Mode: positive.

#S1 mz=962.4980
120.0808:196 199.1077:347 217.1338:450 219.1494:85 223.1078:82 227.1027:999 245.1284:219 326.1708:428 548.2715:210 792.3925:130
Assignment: Ion C48H68N9O12+, likely [M+H]+ of C48H67N9O12; structure open. Likely class: Carboxylic acids and derivatives. (p = 0.93). Observed at 191 s.
Peak formulas, by exact mass: m/z 120.0808 C8H10N+; m/z 199.1077 C9H15N2O3+; m/z 217.1338 C13H17N2O+; m/z 219.1494 C13H19N2O+; m/z 223.1078 C11H15N2O3+; m/z 227.1027 C10H15N2O4+; m/z 245.1284 C14H17N2O2+
Possible structures for C48H67N9O12 [M+H]+ (probability): CC(NC(=O)C(N)C(C)C)C(=O)N1CCCC1C(=O)NC(Cc1ccccc1)C(=O)N1CCCC1C(=O)NC(CCC(=O)O)C(=O)NC(C(=O)NC(Cc1ccccc1)C(=O)NCC(=O)O)C(C)C (in silico) 11%; not listed 89%

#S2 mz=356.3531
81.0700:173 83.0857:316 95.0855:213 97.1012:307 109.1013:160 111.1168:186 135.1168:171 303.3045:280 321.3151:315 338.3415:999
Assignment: Composition C22H46NO2+; not identified further. Likely class: Fatty Acyls. (p = 1.00). Observed at 338 s.
Peak formulas, by exact mass: m/z 81.0700 C6H9+; m/z 83.0857 C6H11+; m/z 95.0855 C7H11+; m/z 97.1012 C7H13+; m/z 109.1013 C8H13+; m/z 111.1168 C8H15+; m/z 135.1168 C10H15+; m/z 303.3045 C22H39+; m/z 321.3151 C22H41O+; m/z 338.3415 C22H44NO+

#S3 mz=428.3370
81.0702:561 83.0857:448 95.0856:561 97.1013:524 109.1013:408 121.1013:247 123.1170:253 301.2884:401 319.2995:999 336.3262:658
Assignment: Composition C24H46NO5+; not identified further. (p = 0.96). Observed at 331 s.
Peak formulas, by exact mass: m/z 81.0702 C6H9+; m/z 83.0857 C6H11+; m/z 95.0856 C7H11+; m/z 97.1013 C7H13+; m/z 109.1013 C8H13+; m/z 121.1013 C9H13+; m/z 123.1170 C9H15+; m/z 301.2884 C22H37+; m/z 319.2995 C22H39O+; m/z 336.3262 C22H42NO+

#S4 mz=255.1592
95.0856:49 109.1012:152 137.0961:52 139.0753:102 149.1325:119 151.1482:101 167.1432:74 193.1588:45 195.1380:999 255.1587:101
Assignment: Composition C14H23O4+; not identified further. (p = 0.99). Observed at 250 s.
Peak formulas, by exact mass: m/z 95.0856 C7H11+; m/z 109.1012 C8H13+; m/z 137.0961 C9H13O+; m/z 139.0753 C8H11O2+; m/z 149.1325 C11H17+; m/z 151.1482 C11H19+; m/z 167.1432 C11H19O+; m/z 193.1588 C13H21O+; m/z 195.1380 C12H19O2+; m/z 255.1587 C14H23O4+ precursor

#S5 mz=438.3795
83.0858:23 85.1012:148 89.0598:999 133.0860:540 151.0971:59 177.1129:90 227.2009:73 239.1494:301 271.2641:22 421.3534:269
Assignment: Ion C23H52NO6+, likely [M+NH4]+ of C23H48O6; structure open. Likely class: Organooxygen compounds. (p = 0.98). Observed at 336 s.
Peak formulas, by exact mass: m/z 85.1012 C6H13+; m/z 151.0971 C6H15O4+; m/z 227.2009 C14H27O2+; m/z 239.1494 C10H23O6+; m/z 421.3534 C23H49O6+
Possible structures for C23H48O6 [M+NH4]+ (probability): 2-[2-[2-[2-(2-tridecoxyethoxy)ethoxy]ethoxy]ethoxy]ethanol, CCCCCCCCCCCCCOCCOCCOCCOCCOCCO 30%; not listed 70%

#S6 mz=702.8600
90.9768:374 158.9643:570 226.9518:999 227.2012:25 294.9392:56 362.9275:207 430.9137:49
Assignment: Unassigned. Observed at 451 s.

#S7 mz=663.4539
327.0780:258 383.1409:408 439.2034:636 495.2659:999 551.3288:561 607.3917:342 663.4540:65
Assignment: Tris(2,4-di-tert-butylphenyl)phosphate, C42H63O4P, [M+H]+, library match (level 2). SMILES CC(C)(C)c1ccc(OP(=O)(Oc2ccc(C(C)(C)C)cc2C(C)(C)C)Oc2ccc(C(C)(C)C)cc2C(C)(C)C)c(C(C)(C)C)c1. (Organic phosphoric acids and derivatives). Observed at 456 s.
Peak formulas, by exact mass: m/z 383.1409 C22H24O4P+; m/z 439.2034 C26H32O4P+; m/z 495.2659 C30H40O4P+; m/z 551.3288 C34H48O4P+; m/z 607.3917 C38H56O4P+; m/z 663.4540 C42H64O4P+ precursor

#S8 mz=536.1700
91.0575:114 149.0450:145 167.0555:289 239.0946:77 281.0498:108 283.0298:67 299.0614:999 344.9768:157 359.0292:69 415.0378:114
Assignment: Unknown. Observed at 403 s.

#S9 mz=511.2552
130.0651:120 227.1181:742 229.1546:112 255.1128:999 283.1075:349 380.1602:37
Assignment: Ion C27H35N4O6+, likely [M+H]+ of C27H34N4O6; structure open. (p = 0.95). Observed at 208 s.
Peak formulas, by exact mass: m/z 130.0651 C9H8N+; m/z 227.1181 C14H15N2O+; m/z 229.1546 C11H21N2O3+; m/z 255.1128 C15H15N2O2+; m/z 283.1075 C16H15N2O3+

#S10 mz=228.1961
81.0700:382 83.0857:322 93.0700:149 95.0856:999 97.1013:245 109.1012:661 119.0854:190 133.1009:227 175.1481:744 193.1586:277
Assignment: Composition C13H26NO2+; not identified further. Likely class: Fatty Acyls. (p = 1.00). Observed at 247 s.
Peak formulas, by exact mass: m/z 81.0700 C6H9+; m/z 83.0857 C6H11+; m/z 93.0700 C7H9+; m/z 95.0856 C7H11+; m/z 97.1013 C7H13+; m/z 109.1012 C8H13+; m/z 119.0854 C9H11+; m/z 133.1009 C10H13+; m/z 175.1481 C13H19+; m/z 193.1586 C13H21O+

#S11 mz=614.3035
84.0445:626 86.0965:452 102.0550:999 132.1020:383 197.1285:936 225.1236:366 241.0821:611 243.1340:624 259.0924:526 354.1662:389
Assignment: Ion C27H44N5O11+, likely [M+H]+ of C27H43N5O11; structure open. Likely class: Polypeptides. (p = 0.96). Observed at 168 s.
Peak formulas, by exact mass: m/z 84.0445 C4H6NO+; m/z 86.0965 C5H12N+; m/z 102.0550 C4H8NO2+; m/z 132.1020 C6H14NO2+; m/z 197.1285 C10H17N2O2+; m/z 225.1236 C11H17N2O3+; m/z 241.0821 C10H13N2O5+; m/z 243.1340 C11H19N2O4+; m/z 259.0924 C10H15N2O6+; m/z 354.1662 C16H24N3O6+
Possible structures for C27H43N5O11 [M+H]+ (probability): CC(C)CC(NC(=O)C(CCC(=O)O)NC(=O)C(CCC(=O)O)NC(=O)C(CC(C)C)NC(=O)C1CCC(=O)N1)C(=O)O (in silico) 11%; CCC(C)C(NC(=O)C(CCC(=O)O)NC(=O)C(CCC(=O)O)NC(=O)C(NC(=O)C1CCC(=O)N1)C(C)CC)C(=O)O (in silico) 5%; not listed 84%

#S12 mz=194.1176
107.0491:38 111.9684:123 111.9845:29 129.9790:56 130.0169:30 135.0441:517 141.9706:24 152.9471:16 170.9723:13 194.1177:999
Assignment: Composition C11H16NO2+; not identified further. (p = 1.00). Observed at 470 s.
Peak formulas, by exact mass: m/z 107.0491 C7H7O+; m/z 135.0441 C8H7O2+; m/z 194.1177 C11H16NO2+ precursor
Possible structures for C11H16NO2 [M]+ (probability): (4-carboxyphenyl)methyl-trimethylazanium, C[N+](C)(C)Cc1ccc(C(=O)O)cc1 37%; not listed 63%

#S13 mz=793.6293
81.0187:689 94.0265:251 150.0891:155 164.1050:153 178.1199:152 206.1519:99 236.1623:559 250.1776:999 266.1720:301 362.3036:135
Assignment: Not annotated. Observed at 346 s.

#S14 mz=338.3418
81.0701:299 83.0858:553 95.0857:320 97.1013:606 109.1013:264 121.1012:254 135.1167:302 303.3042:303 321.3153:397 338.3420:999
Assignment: Composition C22H44NO+; not identified further. Likely class: Fatty Acyls. (p = 1.00). Observed at 337 s.
Peak formulas, by exact mass: m/z 81.0701 C6H9+; m/z 83.0858 C6H11+; m/z 95.0857 C7H11+; m/z 97.1013 C7H13+; m/z 109.1013 C8H13+; m/z 121.1012 C9H13+; m/z 135.1167 C10H15+; m/z 303.3042 C22H39+; m/z 321.3153 C22H41O+; m/z 338.3420 C22H44NO+ precursor

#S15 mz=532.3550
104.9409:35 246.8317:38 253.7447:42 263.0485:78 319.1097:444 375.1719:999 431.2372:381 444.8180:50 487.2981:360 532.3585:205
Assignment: No annotation. Observed at 335 s.

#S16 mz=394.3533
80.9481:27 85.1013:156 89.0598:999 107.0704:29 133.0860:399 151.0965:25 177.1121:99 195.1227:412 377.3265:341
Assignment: Ion C21H48NO5+, likely [M+NH4]+ of C21H44O5; structure open. Likely class: Organooxygen compounds. (p = 0.94). Observed at 336 s.
Peak formulas, by exact mass: m/z 85.1013 C6H13+; m/z 195.1227 C8H19O5+; m/z 377.3265 C21H45O5+
Possible structures for C21H44O5 [M+NH4]+ (probability): 2-[2-[2-(2-tridecoxyethoxy)ethoxy]ethoxy]ethanol, CCCCCCCCCCCCCOCCOCCOCCOCCO 13%; 2-[2-[2-(2-tridecan-7-yloxyethoxy)ethoxy]ethoxy]ethanol, CCCCCCC(CCCCCC)OCCOCCOCCOCCO 6%; CCCCCCCCCCCC(C)OCCOCCOCCOCCO (in silico) 4%; not listed 77%

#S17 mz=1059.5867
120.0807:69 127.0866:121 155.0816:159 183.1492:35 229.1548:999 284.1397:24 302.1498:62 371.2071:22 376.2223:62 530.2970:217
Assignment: Composition C54H79N10O12+; not identified further. Likely class: Polypeptides. (p = 0.96). Observed at 171 s.
Peak formulas, by exact mass: m/z 120.0807 C8H10N+; m/z 127.0866 C6H11N2O+; m/z 155.0816 C7H11N2O2+; m/z 229.1548 C11H21N2O3+; m/z 302.1498 C16H20N3O3+
Possible structures for C27H39N5O6 [2M+H]+ (probability): CCC(C)C(NC(=O)C1CCCN1C(=O)C(Cc1ccccc1)NC(=O)C1CCCN1C(=O)CN)C(=O)O 30%; CC(C)CC(NC(=O)C1CCCN1C(=O)C(Cc1ccccc1)NC(=O)C1CCCN1C(=O)CN)C(=O)O 21%; not listed 49%

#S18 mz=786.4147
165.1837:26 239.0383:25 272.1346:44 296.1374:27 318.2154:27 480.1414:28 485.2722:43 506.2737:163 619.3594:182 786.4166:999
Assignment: Unknown. Observed at 199 s.

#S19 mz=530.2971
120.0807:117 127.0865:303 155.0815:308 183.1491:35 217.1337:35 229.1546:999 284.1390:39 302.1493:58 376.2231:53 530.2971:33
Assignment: Ion C27H40N5O6+, likely [M+H]+ of C27H39N5O6; structure open. Likely class: Polypeptides. (p = 0.98). Observed at 169 s.
Peak formulas, by exact mass: m/z 120.0807 C8H10N+; m/z 127.0865 C6H11N2O+; m/z 155.0815 C7H11N2O2+; m/z 229.1546 C11H21N2O3+; m/z 302.1493 C16H20N3O3+; m/z 376.2231 C20H30N3O4+; m/z 530.2971 C27H40N5O6+ precursor
Possible structures for C27H39N5O6 [M+H]+ (probability): CCC(C)C(NC(=O)C1CCCN1C(=O)C(Cc1ccccc1)NC(=O)C1CCCN1C(=O)CN)C(=O)O 49%; CC(C)CC(NC(=O)C1CCCN1C(=O)C(Cc1ccccc1)NC(=O)C1CCCN1C(=O)CN)C(=O)O 21%; not listed 30%

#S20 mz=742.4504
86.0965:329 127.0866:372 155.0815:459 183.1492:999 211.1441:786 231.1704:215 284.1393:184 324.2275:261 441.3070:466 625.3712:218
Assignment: Ion C38H60N7O8+, likely [M+H]+ of C38H59N7O8; structure open. Likely class: Polypeptides. (p = 0.97). Observed at 200 s.
Peak formulas, by exact mass: m/z 86.0965 C5H12N+; m/z 127.0866 C6H11N2O+; m/z 155.0815 C7H11N2O2+; m/z 183.1492 C10H19N2O+; m/z 211.1441 C11H19N2O2+; m/z 231.1704 C11H23N2O3+; m/z 284.1393 C16H18N3O2+; m/z 324.2275 C17H30N3O3+; m/z 441.3070 C22H41N4O5+
Possible structures for C38H59N7O8 [M+H]+ (probability): CCC(C)C(NC(=O)C(NC(=O)C1CCCN1C(=O)C(Cc1ccccc1)NC(=O)C1CCCN1C(=O)CN)C(C)CC)C(=O)NC(C(=O)O)C(C)C 48%; CCC(C)C(NC(=O)C1CCCN1C(=O)C(Cc1ccccc1)NC(=O)C1CCCN1C(=O)CN)C(=O)NC(CC(C)C)C(=O)NC(C(=O)O)C(C)C 12%; not listed 40%

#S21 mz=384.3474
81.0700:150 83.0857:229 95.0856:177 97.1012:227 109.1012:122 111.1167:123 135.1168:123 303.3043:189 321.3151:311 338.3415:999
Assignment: Ion C23H46NO3+, likely [M+H]+ of C23H45NO3; structure open. (p = 0.98). Observed at 348 s.
Peak formulas, by exact mass: m/z 81.0700 C6H9+; m/z 83.0857 C6H11+; m/z 95.0856 C7H11+; m/z 97.1012 C7H13+; m/z 109.1012 C8H13+; m/z 111.1167 C8H15+; m/z 135.1168 C10H15+; m/z 303.3043 C22H39+; m/z 321.3151 C22H41O+; m/z 338.3415 C22H44NO+
Possible structures for C23H45NO3 [M+H]+ (probability): 23-amino-23-oxotricosanoic acid, NC(=O)CCCCCCCCCCCCCCCCCCCCCC(=O)O 14%; not listed 86%

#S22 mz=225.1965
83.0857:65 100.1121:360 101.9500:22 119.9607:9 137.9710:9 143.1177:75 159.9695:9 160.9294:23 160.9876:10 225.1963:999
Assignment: Best structure, with high confidence: Dicyclohexylurea, O=C(NC1CCCCC1)NC1CCCCC1 (C13H24N2O, [M+H]+). Likely class: Organic carbonic acids and derivatives. (p = 0.96). Observed at 250 s.
Peak formulas, by exact mass: m/z 83.0857 C6H11+ (*C1CCCCC1); m/z 100.1121 C6H14N+ (*NC1CCCCC1); m/z 143.1177 C7H15N2O+ (*NC(=O)NC1CCCCC1); m/z 225.1963 C13H25N2O+ precursor
Possible structures for C13H24N2O [M+H]+ (probability): Dicyclohexylurea, O=C(NC1CCCCC1)NC1CCCCC1 96%; not listed 4%

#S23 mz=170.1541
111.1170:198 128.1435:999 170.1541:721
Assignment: Ion C10H20NO+, likely [M+H]+ of C10H19NO; structure open. (p = 0.92). Observed at 461 s.
Peak formulas, by exact mass: m/z 111.1170 C8H15+; m/z 128.1435 C8H18N+; m/z 170.1541 C10H20NO+ precursor

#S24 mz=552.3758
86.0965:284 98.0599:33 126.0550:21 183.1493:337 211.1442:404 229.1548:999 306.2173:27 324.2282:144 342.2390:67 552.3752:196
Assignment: Ion C28H50N5O6+, likely [M+H]+ of C28H49N5O6; structure open. Likely class: Carboxylic acids and derivatives. (p = 1.00). Observed at 185 s.
Peak formulas, by exact mass: m/z 86.0965 C5H12N+; m/z 183.1493 C10H19N2O+; m/z 211.1442 C11H19N2O2+; m/z 229.1548 C11H21N2O3+; m/z 324.2282 C17H30N3O3+; m/z 342.2390 C17H32N3O4+; m/z 552.3752 C28H50N5O6+ precursor
Possible structures for C28H49N5O6 [M+H]+ (probability): CC(C)CC(N)C(=O)N1CCCC1C(=O)NC(CC(C)C)C(=O)N1CCCC1C(=O)NC(CC(C)C)C(=O)O 33%; CCC(C)C(N)C(=O)N1CCCC1C(=O)NC(C(=O)N1CCCC1C(=O)NC(C(=O)O)C(C)CC)C(C)CC (in silico) 10%; not listed 57%

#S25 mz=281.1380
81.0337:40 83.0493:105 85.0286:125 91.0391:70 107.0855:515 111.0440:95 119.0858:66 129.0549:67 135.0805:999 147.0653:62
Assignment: Composition C15H21O5+; not identified further. (p = 0.99). Observed at 289 s.
Peak formulas, by exact mass: m/z 83.0493 C5H7O+; m/z 85.0286 C4H5O2+; m/z 91.0391 C3H7O3+; m/z 107.0855 C8H11+; m/z 111.0440 C6H7O2+; m/z 119.0858 C9H11+; m/z 129.0549 C6H9O3+; m/z 135.0805 C9H11O+; m/z 147.0653 C6H11O4+
Possible structures for C15H22O6 [M+H-H2O]+ (probability): Cc1ccc(C2OC(CO)C(O)C(C(O)CO)O2)cc1C 9%; Cc1ccc(C2OCC(O)C(C(O)C(O)CO)O2)c(C)c1 5%; not listed 86%

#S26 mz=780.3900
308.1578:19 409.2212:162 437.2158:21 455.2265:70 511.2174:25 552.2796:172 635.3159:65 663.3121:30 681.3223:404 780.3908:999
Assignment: Ion C37H55N7NaO10+, likely [M+Na]+ of C37H55N7O10; structure open. Likely class: Carboxylic acids and derivatives. (p = 0.99). Observed at 167 s.
Possible structures for C37H55N7O10 [M+Na]+ (probability): CC(NC(=O)C(N)C(C)C)C(=O)N1CCCC1C(=O)NC(Cc1ccccc1)C(=O)N1CCCC1C(=O)NC(CCC(=O)O)C(=O)NC(C(=O)O)C(C)C (in silico) 21%; not listed 79%

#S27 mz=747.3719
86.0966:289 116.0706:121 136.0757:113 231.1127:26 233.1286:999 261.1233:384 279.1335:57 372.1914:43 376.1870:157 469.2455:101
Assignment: Ion C39H51N6O9+, likely [M+H]+ of C39H50N6O9; structure open. Likely class: Polypeptides. (p = 0.97). Observed at 199 s.
Peak formulas, by exact mass: m/z 86.0966 C5H12N+; m/z 116.0706 C5H10NO2+; m/z 136.0757 C8H10NO+; m/z 233.1286 C13H17N2O2+; m/z 261.1233 C14H17N2O3+; m/z 279.1335 C14H19N2O4+; m/z 372.1914 C20H26N3O4+; m/z 376.1870 C19H26N3O5+
Possible structures for C39H50N6O9 [M+H]+ (probability): CC(C)CC(NC(=O)C(Cc1ccccc1)NC(=O)C1CCC(=O)N1)C(=O)N1CCCC1C(=O)NC(Cc1ccc(O)cc1)C(=O)N1CCCC1C(=O)O (in silico) 18%; not listed 82%

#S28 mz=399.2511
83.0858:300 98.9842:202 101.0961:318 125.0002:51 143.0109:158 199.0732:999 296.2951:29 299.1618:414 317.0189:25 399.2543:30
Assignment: [M+H]+, C18H39O7P, CCCCOCCOP(=O)(OCCOCCCC)OCCOCCCC, Tri(butoxyethyl)phosphate [level 2]. (Organic acids and derivatives / Organic phosphoric acids and derivatives). Observed at 315 s.
Peak formulas, by exact mass: m/z 83.0858 C6H11+; m/z 98.9842 H4O4P+; m/z 101.0961 C6H13O+ (*CCOCCCC); m/z 125.0002 C2H6O4P+; m/z 143.0109 C2H8O5P+; m/z 199.0732 C6H16O5P+; m/z 299.1618 C12H28O6P+ (*OP(=O)(OCCOCCCC)OCCOCCCC); m/z 399.2543 C18H40O7P+ precursor

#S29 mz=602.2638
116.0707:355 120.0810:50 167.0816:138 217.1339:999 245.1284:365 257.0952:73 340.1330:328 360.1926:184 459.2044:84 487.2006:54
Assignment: Ion C29H40N5O7S+, likely [M+H]+ of C29H39N5O7S; structure open. (p = 1.00). Observed at 182 s.
Peak formulas, by exact mass: m/z 116.0707 C5H10NO2+; m/z 120.0810 C8H10N+; m/z 167.0816 C8H11N2O2+; m/z 217.1339 C13H17N2O+; m/z 245.1284 C14H17N2O2+; m/z 340.1330 C15H22N3O4S+; m/z 487.2006 C24H31N4O5S+
Possible structures for C29H39N5O7S [M+H]+ (probability): CSCCC(NC(=O)C1CCC(=O)N1)C(=O)N1CCCC1C(=O)NC(Cc1ccccc1)C(=O)N1CCCC1C(=O)O (in silico) 22%; not listed 78%

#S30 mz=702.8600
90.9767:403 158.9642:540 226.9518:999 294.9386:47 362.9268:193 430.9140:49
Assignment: Unassigned. Observed at 462 s.

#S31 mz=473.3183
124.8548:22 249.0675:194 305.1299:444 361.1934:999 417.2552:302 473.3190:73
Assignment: Ion C29H46O3P+, likely [M+H]+ of C29H45O3P; structure open. Likely class: Benzene and substituted derivatives. (p = 0.92). Observed at 357 s.
Peak formulas, by exact mass: m/z 249.0675 C13H14O3P+; m/z 305.1299 C17H22O3P+; m/z 361.1934 C21H30O3P+; m/z 417.2552 C25H38O3P+; m/z 473.3190 C29H46O3P+ precursor
Possible structures for C29H45O3P [M+H]+ (probability): CC(C)(C)c1ccc(OP(C)(=O)Oc2ccc(C(C)(C)C)cc2C(C)(C)C)c(C(C)(C)C)c1 25%; bis(2,4-ditert-butylphenyl) methyl phosphite, COP(Oc1ccc(C(C)(C)C)cc1C(C)(C)C)Oc1ccc(C(C)(C)C)cc1C(C)(C)C 14%; Cc1cc(C(C)(C)C)c(OP(O)Oc2ccc(C(C)(C)C)cc2C(C)(C)C)c(C(C)(C)C)c1 11%; not listed 50%

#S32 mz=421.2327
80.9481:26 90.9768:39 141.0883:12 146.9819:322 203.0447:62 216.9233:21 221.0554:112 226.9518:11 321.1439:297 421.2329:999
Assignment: Ion C18H39NaO7P+, likely [M+Na]+ of C18H39O7P; structure open. Likely class: Organic phosphoric acids and derivatives. (p = 1.00). Observed at 315 s.
Peak formulas, by exact mass: m/z 146.9819 C2H5NaO4P+; m/z 203.0447 C6H13NaO4P+; m/z 221.0554 C6H15NaO5P+; m/z 321.1439 C12H27NaO6P+; m/z 421.2329 C18H39NaO7P+ precursor
Possible structures for C18H39O7P [M+Na]+ (probability): Tri(butoxyethyl)phosphate, CCCCOCCOP(=O)(OCCOCCCC)OCCOCCCC 17%; not listed 83%

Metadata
Instrument: Q Exactive
Sample metadata: medium: LB agar; run type: medium control
Data set: Pseud Bac timecourse 2
Accession: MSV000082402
